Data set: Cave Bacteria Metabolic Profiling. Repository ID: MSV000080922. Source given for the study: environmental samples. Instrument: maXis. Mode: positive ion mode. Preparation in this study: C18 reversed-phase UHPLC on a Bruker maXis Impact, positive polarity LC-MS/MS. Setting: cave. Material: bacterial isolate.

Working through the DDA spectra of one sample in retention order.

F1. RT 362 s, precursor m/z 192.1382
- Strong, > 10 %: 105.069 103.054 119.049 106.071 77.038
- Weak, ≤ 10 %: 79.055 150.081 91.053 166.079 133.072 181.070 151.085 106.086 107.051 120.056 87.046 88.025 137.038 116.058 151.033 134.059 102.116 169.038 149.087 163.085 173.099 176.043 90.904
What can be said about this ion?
The ion is C12H18NO+. Likely class: Benzene and substituted derivatives. (p = 0.99).
Annotated peaks: 134.059 C8H8NO+ (loss of C4H10); 119.049 C8H7O+ (loss of C4H11N); 105.069 C8H9+ (loss of C4H9NO); 103.054 C8H7+ (loss of C4H11NO); 91.053 C7H7+; 79.055 C6H7+; 77.038 C6H5+

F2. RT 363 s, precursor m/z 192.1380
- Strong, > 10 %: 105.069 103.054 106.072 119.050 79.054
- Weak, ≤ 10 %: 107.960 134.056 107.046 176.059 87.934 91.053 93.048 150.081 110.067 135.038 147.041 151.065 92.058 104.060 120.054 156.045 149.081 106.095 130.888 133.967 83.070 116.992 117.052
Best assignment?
The ion is C12H18NO+. (p = 0.98).
Annotated peaks: 119.050 C8H7O+ (loss of C4H11N); 105.069 C8H9+ (loss of C4H9NO); 103.054 C8H7+ (loss of C4H11NO); 91.053 C7H7+; 79.054 C6H7+

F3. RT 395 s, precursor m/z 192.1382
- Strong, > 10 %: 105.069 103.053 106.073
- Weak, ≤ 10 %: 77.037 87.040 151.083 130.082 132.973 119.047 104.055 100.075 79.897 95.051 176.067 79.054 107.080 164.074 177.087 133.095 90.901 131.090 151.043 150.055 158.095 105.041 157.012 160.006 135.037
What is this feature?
The ion is C12H18NO+. Likely class: Benzene and substituted derivatives. (p = 0.92).
Annotated peaks: 158.095 C11H12N+ (loss of CH6O); 119.047 C8H7O+ (loss of C4H11N); 105.069 C8H9+ (loss of C4H9NO); 103.053 C8H7+ (loss of C4H11NO); 100.075 C5H10NO+ (loss of C7H8); 79.054 C6H7+; 77.037 C6H5+

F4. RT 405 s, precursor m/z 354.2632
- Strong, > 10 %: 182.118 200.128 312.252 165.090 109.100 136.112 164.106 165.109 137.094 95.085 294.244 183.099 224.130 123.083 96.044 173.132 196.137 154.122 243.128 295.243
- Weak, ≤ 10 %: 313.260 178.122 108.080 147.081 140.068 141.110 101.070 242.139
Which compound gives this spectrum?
The ion is C20H36NO4+. (p = 1.00).
Annotated peaks: 312.252 C18H34NO3+ (loss of C2H2O); 294.244 C18H32NO2+ (loss of C2H4O2); 242.139 C12H20NO4+; 224.130 C12H18NO3+; 200.128 C10H18NO3+; 182.118 C10H16NO2+; 178.122 C11H16NO+; 173.132 C13H17+; 165.090 C10H13O2+; 164.106 C10H14NO+; 154.122 C9H16NO+; 147.081 C10H11O+; 137.094 C9H13O+; 136.112 C9H14N+; 109.100 C8H13+; 108.080 C7H10N+; 96.044 C5H6NO+; 95.085 C7H11+

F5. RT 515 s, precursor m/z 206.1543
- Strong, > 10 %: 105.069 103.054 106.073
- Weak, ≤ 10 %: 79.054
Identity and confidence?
The ion is C13H20NO+. (p = 1.00).
Annotated peaks: 105.069 C8H9+; 103.054 C8H7+; 79.054 C6H7+

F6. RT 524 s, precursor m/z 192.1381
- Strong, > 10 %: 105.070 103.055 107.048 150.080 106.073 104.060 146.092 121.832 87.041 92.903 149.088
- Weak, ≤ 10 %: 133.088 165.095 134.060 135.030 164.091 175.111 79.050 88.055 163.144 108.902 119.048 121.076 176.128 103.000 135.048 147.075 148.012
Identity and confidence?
The ion is C12H18NO+. Likely class: Benzene and substituted derivatives. (p = 0.97).
Annotated peaks: 175.111 C12H15O+ (loss of NH3); 134.060 C8H8NO+ (loss of C4H10); 119.048 C8H7O+ (loss of C4H11N); 107.048 C7H7O+ (loss of C5H11N); 105.070 C8H9+ (loss of C4H9NO); 103.055 C8H7+ (loss of C4H11NO)

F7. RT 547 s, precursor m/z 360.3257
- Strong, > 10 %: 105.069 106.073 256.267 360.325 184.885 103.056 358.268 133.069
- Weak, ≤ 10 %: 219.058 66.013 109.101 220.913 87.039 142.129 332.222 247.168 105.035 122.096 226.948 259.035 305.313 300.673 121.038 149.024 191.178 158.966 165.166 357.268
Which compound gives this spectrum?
The ion is C24H42NO+. Likely class: Fatty Acyls. (p = 0.98).
Annotated peaks: 360.325 C24H42NO+ precursor; 191.178 C14H23+; 165.166 C12H21+; 122.096 C8H12N+; 109.101 C8H13+; 105.069 C8H9+; 105.035 C7H5O+; 103.056 C8H7+

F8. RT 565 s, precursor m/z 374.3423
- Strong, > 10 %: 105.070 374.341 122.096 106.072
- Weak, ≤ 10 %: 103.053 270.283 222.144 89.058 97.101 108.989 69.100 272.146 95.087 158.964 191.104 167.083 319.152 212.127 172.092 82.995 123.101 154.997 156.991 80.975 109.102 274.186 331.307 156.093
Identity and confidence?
Likely formula C25H43NO ([M+H]+, ion C25H44NO+). Likely class: Fatty Acyls. (p = 0.96).
Annotated peaks: 374.341 C25H44NO+ precursor; 122.096 C8H12N+; 105.070 C8H9+; 103.053 C8H7+; 97.101 C7H13+; 95.087 C7H11+

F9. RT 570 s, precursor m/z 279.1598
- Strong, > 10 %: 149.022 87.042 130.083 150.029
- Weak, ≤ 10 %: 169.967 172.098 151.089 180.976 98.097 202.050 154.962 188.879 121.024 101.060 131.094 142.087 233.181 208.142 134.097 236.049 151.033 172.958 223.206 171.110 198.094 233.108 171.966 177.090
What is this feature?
The ion is C16H23O4+. Likely class: Benzene and substituted derivatives. (p = 0.98).
Annotated peaks: 177.090 C11H13O2+; 149.022 C8H5O3+; 101.060 C5H9O2+; 87.042 C4H7O2+
Chance of each structure for C16H22O4 [M+H]+: 10% Diisobutyl phthalate, CC(C)COC(=O)c1ccccc1C(=O)OCC(C)C; 5% Octyl hydrogen phthalate, CCCCCCCCOC(=O)c1ccccc1C(=O)O; 3% Dibutyl phthalate, CCCCOC(=O)c1ccccc1C(=O)OCCCC; 82% none of these
